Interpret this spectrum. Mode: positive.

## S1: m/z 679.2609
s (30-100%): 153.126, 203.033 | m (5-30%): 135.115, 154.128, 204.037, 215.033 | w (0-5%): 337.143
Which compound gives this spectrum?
The ion is C33H43O15+. RT 5.2 min.
Peak assignments: 135.115 C10H15+; 153.126 C10H17O+; 203.033 C11H7O4+; 215.033 C12H7O4+; 337.143 C21H21O4+
Possible structures for C33H42O15 [M+H]+ (probability): CC(=CCOc1c2ccoc2cc2oc(=O)ccc12)CCC(OC1OC(COC(=O)CC(C)(O)CC(=O)O)C(O)C(O)C1O)C(C)(C)O (0.14); CC(=CCOc1c2ccoc2cc2oc(=O)ccc12)CCC(OC(=O)CC(C)(O)CC(=O)OC1OC(CO)C(O)C(O)C1O)C(C)(C)O (in silico) (0.07); CC(=CCOc1c2ccoc2cc2oc(=O)ccc12)CCC(OC(=O)CC(C)(CC(=O)O)OC1OC(CO)C(O)C(O)C1O)C(C)(C)O (in silico) (0.03); none of these (0.76)

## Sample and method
Source given for the study: food metagenome
Mass spectrometer: maXis
Study design: Untargeted LC-MS/MS profiling of many fruit, vegetable and mixed food items from the Global FoodOmics project, each extracted with ethanol. The design is a catalogue of different foods, with blanks and standard mixes.
Preparation in this study: Standard ethanol extraction of food; C18 reversed-phase UHPLC, Bruker maXis Impact QTOF, positive polarity LC-MS/MS.
Material: Grapefruit_raw
Extract: ethanol
Method: C18 UHPLC, positive mode, maXis Impact
Title: GFOP - Food - plate26 fruit/veg mixed
